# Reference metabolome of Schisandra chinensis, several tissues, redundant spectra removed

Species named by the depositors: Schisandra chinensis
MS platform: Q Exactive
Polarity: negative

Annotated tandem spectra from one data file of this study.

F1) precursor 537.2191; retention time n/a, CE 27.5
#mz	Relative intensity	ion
57.0344	42	C3H5O-
59.0138	395	C2H3O2-
61.9884	23
69.0346	87	C4H5O-
71.0139	205	C3H3O2-
72.9931	31
73.0294	28
85.0295	42	C4H5O2-
89.0245	310	C3H5O3-
99.0088	20
101.0244	126	C4H5O3-
113.0247	47	C5H5O3-
119.0351	32
125.0246	89	C6H5O3-
131.0349	167	C5H7O4-
139.1130	152	C9H15O-
149.0457	128	C5H9O5-
183.1028	999	C10H15O3-
184.1065	33
191.0562	115	C7H11O6-
293.0879	101	C11H17O9-
375.2736	24
477.1968	30
Composition C23H37O14-; not identified further. (p = 1.00)

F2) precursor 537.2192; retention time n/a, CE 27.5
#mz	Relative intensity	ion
58.0060	32
59.0138	999	C2H3O2-
69.0346	39
71.0139	671	C3H3O2-
73.0295	86	C3H5O2-
83.0139	37
85.0296	148	C4H5O2-
87.0088	32
89.0245	835	C3H5O3-
95.0139	33
96.9603	88
97.0295	65	C5H5O2-
101.0245	283	C4H5O3-
113.0246	164	C5H5O3-
119.0354	65	C4H7O4-
125.0246	258	C6H5O3-
125.0610	45	C7H9O2-
131.0351	219	C5H7O4-
143.0351	57	C6H7O4-
149.0457	328	C5H9O5-
153.0196	34
161.0455	92	C6H9O5-
191.0562	111	C7H11O6-
243.1611	54	C13H23O4-
293.0881	415	C11H17O9-
294.0919	35
405.2132	136	C19H33O9-
419.1540	74
Composition C23H37O14-; not identified further. (p = 1.00)

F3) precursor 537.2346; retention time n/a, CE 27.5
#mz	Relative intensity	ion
59.0138	288	C2H3O2-
71.0138	189	C3H3O2-
72.9932	30	C2HO3-
73.0296	67	C3H5O2-
83.0141	39	C4H3O2-
85.0295	90	C4H5O2-
89.0245	103	C3H5O3-
101.0245	153	C4H5O3-
113.0246	76	C5H5O3-
131.0350	31	C5H7O4-
153.0558	39	C8H9O3-
243.0298	196	C13H7O5-
244.0378	69	C13H8O5-•
258.0533	301	C14H10O5-•
259.0613	161	C14H11O5-
273.0770	519	C15H13O5-
274.0825	43
286.0855	39
288.1007	62	C16H16O5-•
295.0614	31	C17H11O5-
301.1084	85	C17H17O5-
325.1082	45
345.1337	32
360.1583	45
375.1818	216	C21H27O6-
375.2749	34
477.2355	40
537.2356	999	C27H37O11- (precursor)
Likely formula C27H38O11 ([M-H]-, ion C27H37O11-). (p = 0.97)

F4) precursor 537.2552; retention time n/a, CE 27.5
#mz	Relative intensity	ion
57.0344	49	C3H5O-
58.0058	40
59.0138	822	C2H3O2-
71.0139	705	C3H3O2-
72.9930	37
73.0295	126	C3H5O2-
83.0138	37
85.0296	160	C4H5O2-
87.0087	84	C3H3O3-
89.0245	999	C3H5O3-
99.0089	136	C4H3O3-
101.0245	458	C4H5O3-
113.0245	155	C5H5O3-
119.0351	116	C4H7O4-
125.0247	78	C6H5O3-
131.0351	365	C5H7O4-
149.0457	642	C5H9O5-
161.0456	63	C6H9O5-
179.0558	33
191.0563	254	C7H11O6-
233.0661	33
243.1599	58	C13H23O4-
251.0768	32
293.0883	63	C11H17O9-
317.1608	93	C15H25O7-
345.1592	51
405.2135	149	C19H33O9-
537.2562	545	C24H41O13- (precursor)
Composition C24H41O13-; not identified further. (p = 1.00)

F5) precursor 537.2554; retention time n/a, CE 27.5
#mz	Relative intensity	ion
57.0346	52	C3H5O-
58.0058	44
59.0138	956	C2H3O2-
71.0139	686	C3H3O2-
72.9931	63	C2HO3-
73.0296	74	C3H5O2-
83.0138	44	C4H3O2-
85.0296	141	C4H5O2-
87.0088	29
89.0246	999	C3H5O3-
99.0088	99	C4H3O3-
101.0245	499	C4H5O3-
113.0247	172	C5H5O3-
119.0352	215	C4H7O4-
125.0244	44	C6H5O3-
129.0197	48	C5H5O4-
131.0352	720	C5H7O4-
143.0349	35
149.0457	529	C5H9O5-
149.0973	23
161.0453	54	C6H9O5-
167.1075	48	C10H15O2-
173.0449	29
179.0563	148	C6H11O6-
191.0563	541	C7H11O6-
251.0773	31
405.2134	163	C19H33O9-
537.2557	383	C24H41O13- (precursor)
Likely formula C24H42O13 ([M-H]-, ion C24H41O13-). (p = 0.92)

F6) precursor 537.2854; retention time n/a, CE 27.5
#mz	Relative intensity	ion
59.0139	999	C2H3O2-
277.2180	20
433.2742	23
477.2638	233
478.2713	21
Composition C32H41O7-; not identified further. (p = 0.99)

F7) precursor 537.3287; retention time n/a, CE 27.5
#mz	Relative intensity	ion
57.0345	16	C3H5O-
58.0060	9
59.0139	109	C2H3O2-
71.0138	62	C3H3O2-
72.9932	11
73.0296	20	C3H5O2-
83.0139	11
85.0296	25	C4H5O2-
89.0246	38	C3H5O3-
101.0246	39	C4H5O3-
113.0248	21	C5H5O3-
119.0350	8
137.0971	11
143.1078	8
155.1077	42	C9H15O2-
171.1030	14
201.1133	9
329.2344	10
339.2538	19	C20H35O4-
357.2649	149	C20H37O5-
358.2681	10
373.2604	11
375.2752	357	C20H39O6-
376.2790	30
519.3193	8
537.3285	999	C26H49O11- (precursor)
Likely formula C26H50O11 ([M-H]-, ion C26H49O11-). (p = 0.97)

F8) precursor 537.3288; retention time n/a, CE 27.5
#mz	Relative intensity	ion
57.0344	45	C3H5O-
59.0138	414	C2H3O2-
61.9883	49
69.0323	48
69.0365	37
71.0139	311	C3H3O2-
72.9931	34	C2HO3-
73.0295	89	C3H5O2-
83.0141	60	C4H3O2-
85.0296	111	C4H5O2-
89.0246	171	C3H5O3-
99.0090	36	C4H3O3-
101.0245	204	C4H5O3-
113.0246	111	C5H5O3-
119.0351	33	C4H7O4-
125.0245	41	C6H5O3-
131.0355	74	C5H7O4-
149.0454	51	C5H9O5-
161.0456	72	C6H9O5-
345.1921	280	C17H29O7-
345.2626	125
357.2633	51
375.2763	129	C20H39O6-
477.2351	150
507.3168	106	C25H47O10-
519.2038	35
519.3173	56	C26H47O10-
537.3276	999	C26H49O11- (precursor)
Composition C26H49O11-; not identified further. (p = 1.00)

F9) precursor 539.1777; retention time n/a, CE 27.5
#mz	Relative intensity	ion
59.0138	78	C2H3O2-
71.0138	24
75.0087	24
89.0245	23
91.0553	56	C7H7-
107.0504	158	C7H7O-
109.0299	26
119.0504	23
121.0298	35
134.0375	65
135.0453	999	C8H7O2-
136.0480	30
137.0609	97	C8H9O2-
145.0297	36
146.0376	25
149.0609	54	C9H9O2-
150.0322	59
151.0403	25
165.0558	77	C9H9O3-
181.0508	212	C9H9O4-
195.0665	107	C10H11O4-
235.0612	77	C12H11O5-
329.1033	118	C18H17O6-
341.1029	39
343.1024	26
359.1135	97	C19H19O7-
377.1238	175	C19H21O8-
539.1770	30	C25H31O13- (precursor)
Likely formula C25H32O13 ([M-H]-, ion C25H31O13-). (p = 0.92)

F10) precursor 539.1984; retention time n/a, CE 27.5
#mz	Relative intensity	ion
57.0345	29
58.0060	30
59.0138	749	C2H3O2-
71.0139	433	C3H3O2-
73.0295	35
85.0297	111	C4H5O2-
89.0246	467	C3H5O3-
95.0141	47	C5H3O2-
101.0245	260	C4H5O3-
113.0245	197	C5H5O3-
119.0351	189	C4H7O4-
131.0349	43	C5H7O4-
135.0818	46	C9H11O-
143.0351	38
149.0453	27
153.0924	586	C9H13O2-
161.0458	56	C6H9O5-
179.0562	96	C6H11O6-
179.0708	31
191.0562	46	C7H11O6-
197.0821	999	C10H13O4-
215.0927	30
229.2318	26
239.0924	27
359.1345	151	C16H23O9-
377.1460	895	C16H25O10-
378.1485	40
539.1996	186	C22H35O15- (precursor)
Composition C22H35O15-; not identified further. (p = 1.00)

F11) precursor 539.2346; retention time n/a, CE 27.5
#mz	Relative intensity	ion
59.0139	583	C2H3O2-
61.9883	54
71.0138	641	C3H3O2-
72.9930	48
73.0295	204	C3H5O2-
83.0139	65
85.0296	294	C4H5O2-
89.0245	349	C3H5O3-
99.0088	101	C4H3O3-
101.0245	476	C4H5O3-
113.0246	214	C5H5O3-
131.0352	202	C5H7O4-
135.0451	119
149.0459	120	C5H9O5-
159.0302	47	C6H7O5-
161.0243	83
161.0457	458	C6H9O5-
173.0459	69
179.0560	57
191.0564	77	C7H11O6-
341.0872	69
347.1711	999	C16H27O8-
348.1731	51
377.1456	71
383.0963	46
391.1619	64
479.2138	693	C21H35O12-
480.2168	45
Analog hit: a known compound | CC1(C)C2CC=C(COC3OC(COC4OCC(O)(CO)C4O)C(O)C(O)C3O)C1C2 | [M+CH3COO]- | delta +34.0055 | +H2O2. That gives C21H36O12 ([M+CH3COO]-). The formula is firmer than the structure.

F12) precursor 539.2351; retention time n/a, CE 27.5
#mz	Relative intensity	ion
55.0188	48
57.0347	26
59.0139	428	C2H3O2-
69.1008	166
71.0139	641	C3H3O2-
73.0295	206	C3H5O2-
83.0140	91
85.0296	262	C4H5O2-
87.0088	34
89.0244	217	C3H5O3-
95.0138	55
97.0298	28
99.0088	95	C4H3O3-
101.0245	410	C4H5O3-
113.0245	244	C5H5O3-
125.0246	73
131.0351	77	C5H7O4-
143.0351	55	C6H7O4-
149.0457	35	C5H9O5-
159.0301	43	C6H7O5-
161.0458	507	C6H9O5-
185.1182	60
191.0563	42	C7H11O6-
293.0882	107	C11H17O9-
347.1712	999	C16H27O8-
348.1740	42
479.2140	481	C21H35O12-
480.2201	48
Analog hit: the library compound | CC1(C)C2CC=C(COC3OC(COC4OCC(O)(CO)C4O)C(O)C(O)C3O)C1C2 | [M+CH3COO]- | delta +34.0055 | +H2O2. Formula C21H36O12, [M+CH3COO]-. Reads as two hydroxyls across a double bond. Treat the relationship as a lead only.
